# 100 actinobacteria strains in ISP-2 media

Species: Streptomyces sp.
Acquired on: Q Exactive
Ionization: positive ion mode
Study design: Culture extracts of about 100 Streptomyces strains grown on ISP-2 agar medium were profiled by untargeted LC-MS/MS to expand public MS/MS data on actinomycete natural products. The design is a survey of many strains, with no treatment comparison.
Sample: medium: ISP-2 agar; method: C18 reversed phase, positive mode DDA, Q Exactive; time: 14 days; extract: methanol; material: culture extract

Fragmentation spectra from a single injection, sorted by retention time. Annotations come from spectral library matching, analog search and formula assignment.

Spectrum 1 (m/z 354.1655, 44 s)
Very strong:
128.0705 [C6H10NO2+], 150.0549 [C8H8NO2+], 205.1182 [C8H17N2O4+]
Strong:
172.0967 [C8H14NO3+], 277.1181 [C14H17N2O4+ (loss of C2H7NO2)], 336.1551 [C16H22N3O5+ (loss of H2O)], 337.1628 [C16H23N3O5+•], 354.1643 [C16H24N3O6+ (precursor)]
Medium:
165.0658 [C8H9N2O2+], 320.1603
Tentative composition C16H24N3O6+.

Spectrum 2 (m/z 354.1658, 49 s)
Very strong:
128.0705 [C6H10NO2+], 150.0550 [C8H8NO2+], 205.1182 [C8H17N2O4+]
Strong:
172.0968 [C8H14NO3+], 277.1182 [C14H17N2O4+ (loss of C2H7NO2)], 320.1602, 336.1552 [C16H22N3O5+ (loss of H2O)], 337.1627 [C16H23N3O5+•], 354.1655 [C16H24N3O6+ (precursor)]
Medium:
165.0659 [C8H9N2O2+]
Tentative composition C16H24N3O6+.

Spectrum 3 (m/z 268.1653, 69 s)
Very strong:
209.1282 [C11H17N2O2+ (loss of C2H5NO)], 268.1653 [C13H22N3O3+ (precursor)]
Strong:
226.1548 [C11H20N3O2+ (loss of C2H2O)]
Medium:
210.1318
Weak:
126.0912, 227.1585, 250.1548
Composition C13H22N3O3+; not identified further. Class: Carboxylic acids and derivatives.

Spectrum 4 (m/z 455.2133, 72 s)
Very strong:
115.0866 [C5H11N2O+], 251.1026 [C12H15N2O4+]
Medium:
205.1182 [C8H17N2O4+], 252.1061, 350.1708 [C17H24N3O5+]
Weak:
116.0899, 332.1606
Ion C20H31N4O8+, likely [M+H]+ of C20H30N4O8; structure open. Class: Carboxylic acids and derivatives.
Structure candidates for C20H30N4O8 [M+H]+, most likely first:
  CC(=O)N(O)CCCCC(NC(=O)C(CCCN)NC(=O)c1cccc(O)c1O)C(=O)O (in silico): 0.19
  something else: 0.81

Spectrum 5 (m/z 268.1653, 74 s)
Very strong:
209.1283 [C11H17N2O2+ (loss of C2H5NO)], 268.1654 [C13H22N3O3+ (precursor)]
Strong:
226.1549 [C11H20N3O2+ (loss of C2H2O)]
Weak:
210.1318, 227.1584, 250.1549
Ion C13H22N3O3+, likely [M+H]+ of C13H21N3O3; structure open. Class: Carboxylic acids and derivatives.
Structure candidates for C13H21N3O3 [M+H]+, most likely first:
  CC(=O)NCCCCC1NC(=O)C2CCCN2C1=O (in silico): 0.21
  something else: 0.79

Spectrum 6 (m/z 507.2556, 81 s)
Very strong:
159.0918 [C10H11N2+]
Strong:
145.0972 [C6H13N2O2+], 321.1769 [C12H25N4O6+], 507.2560 [C23H35N6O7+ (precursor)]
Medium:
129.1023 [C6H13N2O+], 286.1403 [C12H20N3O5+], 288.1553 [C12H22N3O5+], 290.1347 [C11H20N3O6+], 303.1664 [C12H23N4O5+], 490.2292 [C23H32N5O7+ (loss of NH3)]
Ion C23H35N6O7+, likely [M+H]+ of C23H34N6O7; structure open.

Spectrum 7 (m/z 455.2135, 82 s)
Very strong:
115.0866 [C5H11N2O+], 251.1026 [C12H15N2O4+]
Medium:
205.1183 [C8H17N2O4+], 252.1062, 350.1710 [C17H24N3O5+]
Ion C20H31N4O8+, likely [M+H]+ of C20H30N4O8; structure open. Class: Carboxylic acids and derivatives.
Structure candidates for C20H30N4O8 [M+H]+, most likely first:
  CC(=O)N(O)CCCCC(NC(=O)C(CCCN)NC(=O)c1cccc(O)c1O)C(=O)O (in silico): 0.19
  something else: 0.81

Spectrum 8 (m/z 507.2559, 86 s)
Very strong:
145.0971 [C6H13N2O2+], 159.0917 [C10H11N2+]
Strong:
321.1768 [C12H25N4O6+], 507.2559 [C23H35N6O7+ (precursor)]
Medium:
129.1022 [C6H13N2O+], 201.1022 [C12H13N2O+], 286.1397 [C12H20N3O5+], 288.1553 [C12H22N3O5+], 290.1346 [C11H20N3O6+], 490.2294 [C23H32N5O7+ (loss of NH3)]
Ion C23H35N6O7+, likely [M+H]+ of C23H34N6O7; structure open.

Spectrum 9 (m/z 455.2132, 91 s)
Very strong:
115.0866 [C5H11N2O+], 251.1025 [C12H15N2O4+]
Medium:
205.1182 [C8H17N2O4+], 252.1059, 350.1708 [C17H24N3O5+]
Weak:
137.0232, 233.0919, 370.1411, 371.1434
Ion C20H31N4O8+, likely [M+H]+ of C20H30N4O8; structure open. Class: Carboxylic acids and derivatives.
Structure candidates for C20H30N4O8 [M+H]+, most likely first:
  CC(=O)N(O)CCCCC(NC(=O)C(CCCN)NC(=O)c1cccc(O)c1O)C(=O)O (in silico): 0.19
  something else: 0.81

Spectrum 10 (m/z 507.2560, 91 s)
Very strong:
159.0917 [C10H11N2+]
Strong:
145.0971 [C6H13N2O2+], 321.1768 [C12H25N4O6+], 507.2561 [C23H35N6O7+ (precursor)]
Medium:
129.1022 [C6H13N2O+], 286.1398 [C12H20N3O5+], 288.1552 [C12H22N3O5+], 290.1346 [C11H20N3O6+], 303.1661 [C12H23N4O5+], 490.2293 [C23H32N5O7+ (loss of NH3)]
Ion C23H35N6O7+, likely [M+H]+ of C23H34N6O7; structure open.

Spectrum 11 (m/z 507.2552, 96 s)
Very strong:
159.0917 [C10H11N2+], 245.1131 [C10H17N2O5+]
Strong:
145.0971 [C6H13N2O2+], 321.1768 [C12H25N4O6+], 507.2553 [C23H35N6O7+ (precursor)]
Medium:
129.1022 [C6H13N2O+], 286.1394 [C12H20N3O5+], 288.1552 [C12H22N3O5+], 290.1343 [C11H20N3O6+], 490.2297 [C23H32N5O7+ (loss of NH3)]
Ion C23H35N6O7+, likely [M+H]+ of C23H34N6O7; structure open.

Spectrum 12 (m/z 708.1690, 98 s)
Very strong:
447.1694
Medium:
130.0865 [C6H12NO2+], 147.1128 [C6H15N2O2+], 272.1239, 370.1219, 448.1728, 576.2111, 610.2001 [C23H37N3O14P+ (loss of H2O4S)]
Weak:
413.1811, 611.2012
Best formula C23H38N3O18PS as [M+H]+; not identified further.

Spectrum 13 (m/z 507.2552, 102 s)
Very strong:
159.0917 [C10H11N2+]
Strong:
145.0971 [C6H13N2O2+], 321.1767 [C12H25N4O6+], 507.2554 [C23H35N6O7+ (precursor)]
Medium:
129.1022 [C6H13N2O+], 201.1020 [C12H13N2O+], 286.1400 [C12H20N3O5+], 288.1553 [C12H22N3O5+], 290.1345 [C11H20N3O6+], 490.2295 [C23H32N5O7+ (loss of NH3)]
Ion C23H35N6O7+, likely [M+H]+ of C23H34N6O7; structure open.

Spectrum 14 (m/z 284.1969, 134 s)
Very strong:
225.1595 [C12H21N2O2+ (loss of C2H5NO)], 242.1861 [C12H24N3O2+ (loss of C2H2O)], 284.1966 [C14H26N3O3+ (precursor)]
Medium:
126.0912 [C7H12NO+], 132.1018 [C6H14NO2+], 197.1283 [C10H17N2O2+ (loss of C4H9NO)], 224.1756 [C12H22N3O+ (loss of C2H4O2)], 226.1630, 243.1337, 256.2017 [C13H26N3O2+ (loss of CO)]
Ion C14H26N3O3+, likely [M+H]+ of C14H25N3O3; structure open.
Structure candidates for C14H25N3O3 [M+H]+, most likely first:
  CC(=O)NCCCCC1NC(=O)C(CC(C)C)NC1=O (in silico): 0.13
  something else: 0.87

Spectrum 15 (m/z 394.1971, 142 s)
Very strong:
281.1131 [C13H17N2O5+]
Strong:
235.1077 [C12H15N2O3+]
Medium:
120.0807 [C8H10N+], 166.0862 [C9H12NO2+], 201.1233 [C9H17N2O3+], 229.1183 [C10H17N2O4+], 282.1166, 394.1958 [C19H28N3O6+ (precursor)]
Ion C19H28N3O6+, likely [M+H]+ of C19H27N3O6; structure open.

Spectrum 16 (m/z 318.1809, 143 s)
Very strong:
259.1439 [C15H19N2O2+ (loss of C2H5NO)], 276.1705 [C15H22N3O2+ (loss of C2H2O)], 318.1810 [C17H24N3O3+ (precursor)]
Medium:
126.0912 [C7H12NO+], 231.1490 [C14H19N2O+ (loss of C3H5NO2)], 258.1600 [C15H20N3O+ (loss of C2H4O2)], 260.1474, 277.1740
Ion C17H24N3O3+, likely [M+H]+ of C17H23N3O3; structure open. Class: Carboxylic acids and derivatives.
Structure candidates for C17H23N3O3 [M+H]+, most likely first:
  CC(=O)NCCCCC1NC(=O)C(Cc2ccccc2)NC1=O (in silico): 0.17
  something else: 0.83

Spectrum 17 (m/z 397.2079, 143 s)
Very strong:
229.1546 [C11H21N2O3+], 266.1135 [C12H16N3O4+], 351.2027 [C17H27N4O4+ (loss of CH2O2)]
Strong:
183.1491 [C10H19N2O+]
Medium:
136.0618, 223.0534, 230.1579, 238.1184 [C11H16N3O3+], 352.2048, 397.2092 [C18H29N4O6+ (precursor)]
Ion C18H29N4O6+, likely [M+H]+ of C18H28N4O6; structure open. Class: Polypeptides.
Structure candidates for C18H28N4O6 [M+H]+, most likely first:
  CCC(C)C(NC(=O)C1CCCN1C(=O)CNC(=O)C1CCC(=O)N1)C(=O)O (in silico): 0.18
  CC(C)CC(NC(=O)C1CCCN1C(=O)CNC(=O)C1CCC(=O)N1)C(=O)O (in silico): 0.05
  something else: 0.77

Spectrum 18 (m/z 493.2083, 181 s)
Very strong:
201.1021 [C12H13N2O+]
Strong:
188.0705 [C11H10NO2+], 205.0971 [C11H13N2O2+], 229.0971 [C13H13N2O2+], 247.1077 [C13H15N2O3+]
Medium:
130.0651 [C9H8N+], 159.0917 [C10H11N2+], 187.0865 [C11H11N2O+], 202.1056
Weak:
230.1004
Composition C26H29N4O6+; not identified further. Class: Carboxylic acids and derivatives.

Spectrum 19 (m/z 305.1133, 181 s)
Very strong:
188.0703 [C11H10NO2+]
Strong:
130.0650 [C9H8N+ indolylmethyl (quinolinium)], 159.0915 [C10H11N2+ tryptophan immonium], 259.1074 [C14H15N2O3+ (loss of CH2O2)]
Medium:
146.0598 [C9H8NO+], 187.0864 [C11H11N2O+], 205.0969 [C11H13N2O2+], 241.0968 [C14H13N2O2+ (loss of CH2O2 + H2O)], 269.0916 [C15H13N2O3+ (loss of 2 H2O)], 287.1022 [C15H15N2O4+ (loss of H2O)]
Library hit: 2-(3-carboxypropanoylamino)-3-indol-3-ylpropanoic acid; C15H16N2O5; [M+H]+; c12ccccc1c(CC(NC(=O)CCC(=O)O)C(=O)O)c[nH]2. Compound class: Organic acids and derivatives > Carboxylic acids and derivatives.

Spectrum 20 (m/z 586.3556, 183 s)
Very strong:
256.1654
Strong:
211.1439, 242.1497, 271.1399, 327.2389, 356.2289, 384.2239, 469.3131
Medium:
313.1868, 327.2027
Unknown.

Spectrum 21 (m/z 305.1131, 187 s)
Very strong:
116.0706, 188.0706 [C11H10NO2+]
Strong:
130.0651 [C9H8N+], 159.0917 [C10H11N2+], 259.1077 [C14H15N2O3+ (loss of CH2O2)]
Medium:
120.0808, 162.0913, 174.0662, 241.0970 [C14H13N2O2+ (loss of CH2O2 + H2O)], 287.1025 [C15H15N2O4+ (loss of H2O)]
C15H16N2O5, [M+H]+: 2-(3-carboxypropanoylamino)-3-indol-3-ylpropanoic acid or an isomer (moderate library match). O=C(O)CCC(=O)NC(Cc1c[nH]c2ccccc12)C(=O)O. Compound class: Carboxylic acids and derivatives.

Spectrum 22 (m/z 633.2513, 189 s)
Very strong:
497.2353 [C21H33N6O8+]
Strong:
633.2516 [C28H37N6O11+ (precursor)]
Medium:
231.0764, 276.0982 [C13H14N3O4+], 293.1244, 361.2193 [C14H29N6O5+], 429.1404, 498.2381
Weak:
412.1137 [C20H18N3O7+], 479.2250
Level 3: related to the [M+H]+ ion of Mirubactin, N=C(N)NCCCC(NC(=O)c1cccc(O)c1O)C(=O)NC(CCCN(C=O)OC(=O)c1cccc(O)c1O)C(=O)O, with +C2H4 (+28.0313 Da). Formula C28H36N6O11, [M+H]+. The formula is firmer than the structure.

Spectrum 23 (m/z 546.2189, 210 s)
Very strong:
410.2034 [C18H28N5O6+]
Strong:
546.2192 [C25H32N5O9+ (precursor)]
Medium:
274.1873 [C11H24N5O3+], 276.0978 [C13H14N3O4+], 293.1243, 311.1349, 411.2065, 447.1509 [C20H23N4O8+ (loss of C5H9NO)]
Weak:
251.1025, 429.1404
Ion C25H32N5O9+, likely [M+H]+ of C25H31N5O9; structure open. Class: Carboxylic acids and derivatives.
Structure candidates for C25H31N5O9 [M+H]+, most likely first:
  CC(C)C(NC(=O)C(CCCNC(=N)NC(=O)c1cccc(O)c1O)NC(=O)c1cccc(O)c1O)C(=O)O (in silico): 0.16
  something else: 0.84

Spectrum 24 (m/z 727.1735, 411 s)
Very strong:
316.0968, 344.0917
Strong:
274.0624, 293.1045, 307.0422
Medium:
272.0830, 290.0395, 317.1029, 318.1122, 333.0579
No confident match or formula.

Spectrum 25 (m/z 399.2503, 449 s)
Very strong:
199.0728 [C6H16O5P+]
Medium:
101.0961, 143.0104 [C2H8O5P+], 299.1617 [C12H28O6P+]
Weak:
124.9998 [C2H6O4P+], 142.1227, 200.0762
[M+H]+ of Tri(butoxyethyl)phosphate (C18H39O7P); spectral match. CCCCOCCOP(=O)(OCCOCCCC)OCCOCCCC A positional isomer or stereoisomer could give the same spectrum. (Organic acids and derivatives / Organic phosphoric acids and derivatives)

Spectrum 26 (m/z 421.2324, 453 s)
Very strong:
421.2325 [C18H39NaO7P+ (precursor)]
Strong:
321.1436 [C12H27NaO6P+]
Medium:
146.9817 [C2H5NaO4P+], 203.0442 [C6H13NaO4P+], 221.0548 [C6H15NaO5P+]
Weak:
109.0647 [C7H9O+], 113.0596 [C6H9O2+], 115.0753 [C6H11O2+], 123.0804 [C8H11O+], 322.1466
Ion C18H39NaO7P+, likely [M+Na]+ of C18H39O7P; structure open. Class: Organic phosphoric acids and derivatives.
Structure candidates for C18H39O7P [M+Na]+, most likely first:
  Tri(butoxyethyl)phosphate, CCCCOCCOP(=O)(OCCOCCCC)OCCOCCCC: 0.17
  something else: 0.83

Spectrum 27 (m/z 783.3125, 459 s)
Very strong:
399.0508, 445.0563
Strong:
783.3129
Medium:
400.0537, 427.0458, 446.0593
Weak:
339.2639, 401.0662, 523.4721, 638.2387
Not annotated.

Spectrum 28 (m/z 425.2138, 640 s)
Very strong:
123.0416 [C5H8NaO2+], 237.1092 [C11H18NaO4+], 425.2138 [C20H34NaO8+ (precursor)]
Strong:
137.0575 [C6H10NaO2+], 181.0835 [C8H14NaO3+], 295.1514 [C14H24NaO5+]
Medium:
179.0676 [C8H12NaO3+], 195.0992 [C9H16NaO3+], 209.0782 [C9H14NaO4+], 293.1355 [C14H22NaO5+]
Ion C20H34NaO8+, likely [M+Na]+ of C20H34O8; structure open.
